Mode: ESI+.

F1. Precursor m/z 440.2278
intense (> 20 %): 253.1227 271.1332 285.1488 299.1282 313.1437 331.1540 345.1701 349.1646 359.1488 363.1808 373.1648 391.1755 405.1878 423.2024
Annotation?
Ion C22H34NO8+, likely [M+NH4]+ of C22H30O8; structure open. Elutes at 9.3 min.
Peak formulas, by exact mass: 423.2024 C22H31O8+ (loss of NH3); 391.1755 C21H27O7+ (loss of CH7NO); 373.1648 C21H25O6+ (loss of CH9NO2); 363.1808 C20H27O6+ (loss of C2H7NO2); 349.1646 C19H25O6+ (loss of C3H9NO2); 345.1701 C20H25O5+ (loss of C2H9NO3); 331.1540 C19H23O5+ (loss of C3H11NO3); 313.1437 C19H21O4+ (loss of C3H13NO4)

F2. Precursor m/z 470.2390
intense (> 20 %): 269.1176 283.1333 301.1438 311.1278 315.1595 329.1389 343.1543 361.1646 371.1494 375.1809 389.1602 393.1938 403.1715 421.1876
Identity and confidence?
Ion C23H36NO9+, likely [M+NH4]+ of C23H32O9; structure open. Elutes at 9.3 min.
Peak formulas, by exact mass: 421.1876 C22H29O8+ (loss of CH7NO); 389.1602 C21H25O7+ (loss of C2H11NO2); 375.1809 C21H27O6+ (loss of C2H9NO3); 371.1494 C21H23O6+ (loss of C2H13NO3); 361.1646 C20H25O6+ (loss of C3H11NO3); 343.1543 C20H23O5+ (loss of C3H13NO4)

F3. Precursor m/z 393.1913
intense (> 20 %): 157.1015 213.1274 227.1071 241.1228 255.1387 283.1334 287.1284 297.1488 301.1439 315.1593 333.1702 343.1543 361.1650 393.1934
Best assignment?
Ion formula C21H29O7+; adduct and structure open. Elutes at 9.1 min.
Peak formulas, by exact mass: 393.1934 precursor; 361.1650 C20H25O6+ (loss of CH4O); 343.1543 C20H23O5+ (loss of CH6O2); 333.1702 C19H25O5+ (loss of C2H4O2); 315.1593 C19H23O4+ (loss of C2H6O3); 301.1439 C18H21O4+ (loss of C3H8O3); 297.1488 C19H21O3+ (loss of C2H8O4); 287.1284 C17H19O4+ (loss of C4H10O3); 283.1334 C18H19O3+ (loss of C3H10O4); 255.1387 C17H19O2+ (loss of C4H10O5); 241.1228 C16H17O2+ (loss of C5H12O5); 227.1071 C15H15O2+ (loss of C6H14O5); 213.1274 C15H17O+ (loss of C6H12O6); 157.1015 C12H13+

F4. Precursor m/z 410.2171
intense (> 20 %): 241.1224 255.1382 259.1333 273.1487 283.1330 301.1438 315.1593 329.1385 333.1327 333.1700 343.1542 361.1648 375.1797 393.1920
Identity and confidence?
Ion C21H32NO7+, likely [M+NH4]+ of C21H28O7; structure open. Elutes at 9.1 min.
Peak formulas, by exact mass: 393.1920 C21H29O7+ (loss of NH3); 361.1648 C20H25O6+ (loss of CH7NO); 343.1542 C20H23O5+ (loss of CH9NO2); 333.1700 C19H25O5+ (loss of C2H7NO2); 329.1385 C19H21O5+ (loss of C2H11NO2); 315.1593 C19H23O4+ (loss of C2H9NO3); 301.1438 C18H21O4+ (loss of C3H11NO3); 283.1330 C18H19O3+ (loss of C3H13NO4); 273.1487 C17H21O3+ (loss of C4H11NO4); 259.1333 C16H19O3+ (loss of C5H13NO4)

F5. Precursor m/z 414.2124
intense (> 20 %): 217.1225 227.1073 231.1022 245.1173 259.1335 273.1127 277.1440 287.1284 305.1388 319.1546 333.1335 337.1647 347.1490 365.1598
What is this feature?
Ion C20H32NO8+, likely [M+NH4]+ of C20H28O8; structure open. Elutes at 9.2 min.
Peak formulas, by exact mass: 365.1598 C19H25O7+ (loss of CH7NO); 347.1490 C19H23O6+ (loss of CH9NO2); 337.1647 C18H25O6+ (loss of C2H7NO2); 333.1335 C18H21O6+ (loss of C2H11NO2); 319.1546 C18H23O5+ (loss of C2H9NO3); 305.1388 C17H21O5+ (loss of C3H11NO3); 287.1284 C17H19O4+ (loss of C3H13NO4); 277.1440 C16H21O4+ (loss of C4H11NO4); 227.1073 C15H15O2+ (loss of C5H17NO6); 217.1225 C14H17O2+ (loss of C6H15NO6)

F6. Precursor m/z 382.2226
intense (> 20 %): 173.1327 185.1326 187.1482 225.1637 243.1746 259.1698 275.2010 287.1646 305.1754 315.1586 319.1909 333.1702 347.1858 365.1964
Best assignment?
Ion C20H32NO6+, likely [M+NH4]+ of C20H28O6; structure open. Elutes at 9.1 min.
Peak formulas, by exact mass: 365.1964 C20H29O6+ (loss of NH3); 347.1858 C20H27O5+ (loss of H2O + NH3); 333.1702 C19H25O5+ (loss of CH7NO); 319.1909 C19H27O4+ (loss of CH5NO2); 305.1754 C18H25O4+ (loss of C2H7NO2); 287.1646 C18H23O3+ (loss of C2H9NO3); 275.2010 C18H27O2+ (loss of C2H5NO4); 259.1698 C17H23O2+ (loss of C3H9NO4); 243.1746 C17H23O+ (loss of C3H9NO5); 225.1637 C17H21+ (loss of C3H11NO6); 187.1482 C14H19+ (loss of C6H13NO6); 185.1326 C14H17+ (loss of C6H15NO6); 173.1327 C13H17+

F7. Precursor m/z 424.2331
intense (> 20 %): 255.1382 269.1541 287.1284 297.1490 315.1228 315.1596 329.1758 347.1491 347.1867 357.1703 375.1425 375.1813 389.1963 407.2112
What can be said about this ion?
Ion C22H34NO7+, likely [M+NH4]+ of C22H30O7; structure open. Elutes at 9.3 min.
Peak formulas, by exact mass: 389.1963 C22H29O6+ (loss of H2O + NH3); 375.1813 C21H27O6+ (loss of CH7NO); 357.1703 C21H25O5+ (loss of CH9NO2); 347.1867 C20H27O5+ (loss of C2H7NO2); 347.1491 C19H23O6+ (loss of C3H11NO); 329.1758 C20H25O4+ (loss of C2H9NO3); 315.1596 C19H23O4+ (loss of C3H11NO3); 297.1490 C19H21O3+ (loss of C3H13NO4)

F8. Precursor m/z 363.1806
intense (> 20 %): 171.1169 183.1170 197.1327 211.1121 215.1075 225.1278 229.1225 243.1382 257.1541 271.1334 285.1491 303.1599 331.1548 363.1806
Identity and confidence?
Ion formula C20H27O6+; adduct and structure open. Elutes at 9.2 min.
Peak formulas, by exact mass: 363.1806 precursor; 331.1548 C19H23O5+ (loss of CH4O); 303.1599 C18H23O4+ (loss of C2H4O2); 285.1491 C18H21O3+ (loss of C2H6O3); 271.1334 C17H19O3+ (loss of C3H8O3); 257.1541 C17H21O2+ (loss of C3H6O4); 243.1382 C16H19O2+ (loss of C4H8O4); 229.1225 C15H17O2+ (loss of C5H10O4); 225.1278 C16H17O+ (loss of C4H10O5); 215.1075 C14H15O2+ (loss of C6H12O4); 211.1121 C15H15O+ (loss of C5H12O5); 197.1327 C15H17+ (loss of C5H10O6); 183.1170 C14H15+ (loss of C6H12O6); 171.1169 C13H15+ (loss of C7H12O6)

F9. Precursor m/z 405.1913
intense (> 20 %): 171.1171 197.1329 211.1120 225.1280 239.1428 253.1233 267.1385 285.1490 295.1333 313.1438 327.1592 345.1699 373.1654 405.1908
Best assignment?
Ion formula C22H29O7+; adduct and structure open. Elutes at 9.3 min.
Peak formulas, by exact mass: 405.1908 precursor; 373.1654 C21H25O6+ (loss of CH4O); 345.1699 C20H25O5+ (loss of C2H4O2); 327.1592 C20H23O4+ (loss of C2H6O3); 313.1438 C19H21O4+ (loss of C3H8O3); 295.1333 C19H19O3+ (loss of C3H10O4); 285.1490 C18H21O3+ (loss of C4H8O4); 267.1385 C18H19O2+ (loss of C4H10O5); 253.1233 C17H17O2+ (loss of C5H12O5); 225.1280 C16H17O+ (loss of C6H12O6); 211.1120 C15H15O+ (loss of C7H14O6); 197.1329 C15H17+; 171.1171 C13H15+

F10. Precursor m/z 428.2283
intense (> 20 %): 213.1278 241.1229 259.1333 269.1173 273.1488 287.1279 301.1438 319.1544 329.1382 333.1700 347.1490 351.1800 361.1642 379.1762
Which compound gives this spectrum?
Ion C21H34NO8+, likely [M+NH4]+ of C21H30O8; structure open. Elutes at 9.3 min.
Peak formulas, by exact mass: 379.1762 C20H27O7+ (loss of CH7NO); 347.1490 C19H23O6+ (loss of C2H11NO2); 333.1700 C19H25O5+ (loss of C2H9NO3); 319.1544 C18H23O5+ (loss of C3H11NO3); 301.1438 C18H21O4+ (loss of C3H13NO4); 213.1278 C15H17O+

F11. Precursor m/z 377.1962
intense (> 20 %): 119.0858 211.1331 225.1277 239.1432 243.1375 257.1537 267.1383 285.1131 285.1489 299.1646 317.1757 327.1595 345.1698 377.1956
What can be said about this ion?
Ion formula C21H29O6+; adduct and structure open. Elutes at 9.3 min.
Peak formulas, by exact mass: 377.1956 precursor; 345.1698 C20H25O5+ (loss of CH4O); 327.1595 C20H23O4+ (loss of CH6O2); 317.1757 C19H25O4+ (loss of C2H4O2); 299.1646 C19H23O3+ (loss of C2H6O3); 285.1489 C18H21O3+ (loss of C3H8O3); 267.1383 C18H19O2+ (loss of C3H10O4); 257.1537 C17H21O2+ (loss of C4H8O4); 239.1432 C17H19O+ (loss of C4H10O5); 225.1277 C16H17O+ (loss of C5H12O5); 211.1331 C12H19O3+ (loss of C9H10O3); 119.0858 C9H11+

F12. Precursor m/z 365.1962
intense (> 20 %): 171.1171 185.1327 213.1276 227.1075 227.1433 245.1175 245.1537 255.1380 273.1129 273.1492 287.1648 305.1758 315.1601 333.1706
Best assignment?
Ion formula C20H29O6+; adduct and structure open. Elutes at 9.4 min.
Peak formulas, by exact mass: 333.1706 C19H25O5+ (loss of CH4O); 315.1601 C19H23O4+ (loss of CH6O2); 305.1758 C18H25O4+ (loss of C2H4O2); 287.1648 C18H23O3+ (loss of C2H6O3); 273.1492 C17H21O3+ (loss of C3H8O3); 255.1380 C17H19O2+ (loss of C3H10O4); 245.1537 C16H21O2+ (loss of C4H8O4); 245.1175 C15H17O3+ (loss of C5H12O3); 227.1433 C16H19O+ (loss of C4H10O5); 213.1276 C15H17O+ (loss of C5H12O5); 185.1327 C14H17+ (loss of C6H12O6); 171.1171 C13H15+ (loss of C7H14O6)

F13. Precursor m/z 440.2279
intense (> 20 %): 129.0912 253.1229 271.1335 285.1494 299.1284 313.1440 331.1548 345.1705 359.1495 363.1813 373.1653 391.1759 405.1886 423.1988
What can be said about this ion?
Ion C22H34NO8+, likely [M+NH4]+ of C22H30O8; structure open. Elutes at 9.1 min.
Peak formulas, by exact mass: 391.1759 C21H27O7+ (loss of CH7NO); 373.1653 C21H25O6+ (loss of CH9NO2); 363.1813 C20H27O6+ (loss of C2H7NO2); 359.1495 C20H23O6+ (loss of C2H11NO2); 345.1705 C20H25O5+ (loss of C2H9NO3); 331.1548 C19H23O5+ (loss of C3H11NO3); 313.1440 C19H21O4+ (loss of C3H13NO4); 129.0912 C7H13O2+

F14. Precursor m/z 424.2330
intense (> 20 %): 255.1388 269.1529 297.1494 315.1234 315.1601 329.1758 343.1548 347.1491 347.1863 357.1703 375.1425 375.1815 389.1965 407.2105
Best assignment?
Ion C22H34NO7+, likely [M+NH4]+ of C22H30O7; structure open. Elutes at 9.4 min.
Peak formulas, by exact mass: 389.1965 C22H29O6+ (loss of H2O + NH3); 375.1815 C21H27O6+ (loss of CH7NO); 357.1703 C21H25O5+ (loss of CH9NO2); 347.1863 C20H27O5+ (loss of C2H7NO2); 347.1491 C19H23O6+ (loss of C3H11NO); 343.1548 C20H23O5+ (loss of C2H11NO2); 329.1758 C20H25O4+ (loss of C2H9NO3); 315.1601 C19H23O4+ (loss of C3H11NO3); 297.1494 C19H21O3+ (loss of C3H13NO4)

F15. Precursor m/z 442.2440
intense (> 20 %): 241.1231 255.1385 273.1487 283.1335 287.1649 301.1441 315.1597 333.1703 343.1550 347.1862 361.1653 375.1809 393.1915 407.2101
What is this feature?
Ion C22H36NO8+, likely [M+NH4]+ of C22H32O8; structure open. Elutes at 9.4 min.
Peak formulas, by exact mass: 393.1915 C21H29O7+ (loss of CH7NO); 375.1809 C21H27O6+ (loss of CH9NO2); 361.1653 C20H25O6+ (loss of C2H11NO2); 347.1862 C20H27O5+ (loss of C2H9NO3); 343.1550 C20H23O5+ (loss of C2H13NO3); 333.1703 C19H25O5+ (loss of C3H11NO3); 315.1597 C19H23O4+ (loss of C3H13NO4); 241.1231 C16H17O2+

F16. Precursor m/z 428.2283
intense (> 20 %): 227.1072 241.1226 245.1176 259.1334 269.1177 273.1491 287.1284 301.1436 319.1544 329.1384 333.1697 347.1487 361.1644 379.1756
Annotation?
Ion C21H34NO8+, likely [M+NH4]+ of C21H30O8; structure open. Elutes at 9.4 min.
Peak formulas, by exact mass: 379.1756 C20H27O7+ (loss of CH7NO); 333.1697 C19H25O5+ (loss of C2H9NO3); 329.1384 C19H21O5+ (loss of C2H13NO3); 319.1544 C18H23O5+ (loss of C3H11NO3); 301.1436 C18H21O4+ (loss of C3H13NO4); 227.1072 C15H15O2+

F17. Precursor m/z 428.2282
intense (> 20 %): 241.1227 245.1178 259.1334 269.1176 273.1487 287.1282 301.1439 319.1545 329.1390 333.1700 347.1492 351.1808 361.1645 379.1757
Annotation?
Ion C21H34NO8+, likely [M+NH4]+ of C21H30O8; structure open. Elutes at 9.2 min.
Peak formulas, by exact mass: 379.1757 C20H27O7+ (loss of CH7NO); 351.1808 C19H27O6+ (loss of C2H7NO2); 347.1492 C19H23O6+ (loss of C2H11NO2); 333.1700 C19H25O5+ (loss of C2H9NO3); 329.1390 C19H21O5+ (loss of C2H13NO3); 319.1545 C18H23O5+ (loss of C3H11NO3); 301.1439 C18H21O4+ (loss of C3H13NO4)

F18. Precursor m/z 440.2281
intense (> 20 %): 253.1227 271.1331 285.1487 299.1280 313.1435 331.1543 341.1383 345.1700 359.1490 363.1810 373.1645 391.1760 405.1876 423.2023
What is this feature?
Ion C22H34NO8+, likely [M+NH4]+ of C22H30O8; structure open. Elutes at 9.2 min.
Peak formulas, by exact mass: 423.2023 C22H31O8+ (loss of NH3); 391.1760 C21H27O7+ (loss of CH7NO); 363.1810 C20H27O6+ (loss of C2H7NO2); 359.1490 C20H23O6+ (loss of C2H11NO2); 345.1700 C20H25O5+ (loss of C2H9NO3); 331.1543 C19H23O5+ (loss of C3H11NO3); 313.1435 C19H21O4+ (loss of C3H13NO4)

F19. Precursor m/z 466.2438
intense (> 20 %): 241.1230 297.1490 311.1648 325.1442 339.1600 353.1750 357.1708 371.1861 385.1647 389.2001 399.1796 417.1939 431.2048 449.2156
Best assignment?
Ion C24H36NO8+, likely [M+NH4]+ of C24H32O8; structure open. Elutes at 9.4 min.
Peak formulas, by exact mass: 417.1939 C23H29O7+ (loss of CH7NO); 385.1647 C22H25O6+ (loss of C2H11NO2); 371.1861 C22H27O5+ (loss of C2H9NO3); 357.1708 C21H25O5+ (loss of C3H11NO3); 353.1750 C22H25O4+ (loss of C2H11NO4); 339.1600 C21H23O4+ (loss of C3H13NO4); 241.1230 C16H17O2+

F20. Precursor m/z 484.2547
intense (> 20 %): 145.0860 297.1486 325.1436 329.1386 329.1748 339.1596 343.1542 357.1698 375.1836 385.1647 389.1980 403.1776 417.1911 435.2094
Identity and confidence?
Ion formula C24H38NO9+; adduct and structure open. Another ion of the same compound would help confirm this. Elutes at 9.4 min.
Peak formulas, by exact mass: 417.1911 C23H29O7+ (loss of CH9NO2); 403.1776 C22H27O7+ (loss of C2H11NO2); 389.1980 C22H29O6+ (loss of C2H9NO3); 385.1647 C22H25O6+ (loss of C2H13NO3); 357.1698 C21H25O5+ (loss of C3H13NO4); 339.1596 C21H23O4+ (loss of C3H15NO5); 145.0860 C7H13O3+

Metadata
Source given for the study: environmental samples
Mass spectrometer: Q Exactive
Preparation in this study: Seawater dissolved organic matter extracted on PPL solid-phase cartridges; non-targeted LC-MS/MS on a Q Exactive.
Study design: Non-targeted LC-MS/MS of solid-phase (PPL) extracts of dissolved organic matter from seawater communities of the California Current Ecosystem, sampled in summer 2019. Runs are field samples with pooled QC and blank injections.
Run details: setting: California Current Ecosystem, summer 2019; material: seawater dissolved organic matter, PPL extract; extract: PPL solid-phase extraction
Dataset: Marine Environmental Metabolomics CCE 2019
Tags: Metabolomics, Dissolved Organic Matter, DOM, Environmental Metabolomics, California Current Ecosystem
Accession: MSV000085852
